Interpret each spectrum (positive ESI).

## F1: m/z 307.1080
120.0808:5[C8H10N+] 124.0758:8 126.0910:8 132.0809:5[C9H10N+] 136.0760:32[C8H10NO+] 137.0807:8 138.0916:46 152.0733:13 164.0699:84[C9H10NO2+] 165.0725:15 166.0855:12 261.1011:100[C17H13N2O+ (loss of CH2O2)] 262.1057:17 307.1067:25[C18H15N2O3+ (precursor)]
Annotation?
Best ion formula, uncertain: C18H15N2O3+. Confidence 0.59. RT = 202 s

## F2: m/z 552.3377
89.0611:9 93.0702:13[C7H9+] 120.0823:8 121.0642:100[C8H9O+] 122.0674:13 129.1015:11 133.0865:19[C6H13O3+] 165.0899:47[C10H13O2+] 177.1126:14[C8H17O4+] 209.1176:12 300.1787:31[C15H26NO5+] 301.1844:19 424.2540:10[C19H38NO9+] 535.3090:8[C26H47O11+ (loss of NH3)]
What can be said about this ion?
Ion formula C26H50NO11+; adduct and structure open. Confidence 0.97. RT = 269 s

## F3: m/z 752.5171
87.0440:13[C4H7O2+] 89.0597:40[C4H9O2+] 131.0696:17[C6H11O3+] 133.0857:100[C6H13O3+] 134.0882:7 175.0961:19[C8H15O4+] 177.1115:56[C8H17O4+] 219.1226:8[C10H19O5+] 221.1377:14[C10H21O5+] 259.2048:9[C18H27O+] 265.1648:7[C12H25O6+] 669.4165:8 735.4904:9 752.5148:16[C38H74NO13+ (precursor)]
Annotation?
Likely formula C38H70O13 ([M+NH4]+, ion C38H74NO13+). Confidence 0.92. RT = 368 s.
Structure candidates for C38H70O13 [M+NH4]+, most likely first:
CC(C)(C)CC(C)(C)c1ccc(OCCOCCOCCOCCOCCOCCOCCOCCOCCOCCOCCOCCO)cc1 48%
CCCCCCCCc1ccc(OCCOCCOCCOCCOCCOCCOCCOCCOCCOCCOCCOCCO)cc1 7%
not listed 45%

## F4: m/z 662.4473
87.0428:59 121.0642:16[C8H9O+] 133.0865:16[C6H13O3+] 147.0791:22[C10H11O+] 165.0909:19[C10H13O2+] 209.1177:13 219.1243:23[C13H17NO2+•] 233.1889:62[C16H25O+] 234.1907:14 259.2049:13[C18H27O+] 277.2156:89[C18H29O2+] 278.2196:29 321.2460:19 662.4474:100[C34H64NO11+ (precursor)]
What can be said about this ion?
Ion formula C34H64NO11+; adduct and structure open. Confidence 0.99. RT = 426 s

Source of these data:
Species: Homo sapiens
Acquired on: maXis
Preparation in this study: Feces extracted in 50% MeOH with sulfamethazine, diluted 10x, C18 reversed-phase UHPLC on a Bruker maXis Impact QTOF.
This injection: treatment: with buffer; extract: 50% methanol; method: C18 RP-UHPLC, Bruker maXis Impact; material: feces; clinical group: HIV infection with opioid and methamphetamine addiction
Title: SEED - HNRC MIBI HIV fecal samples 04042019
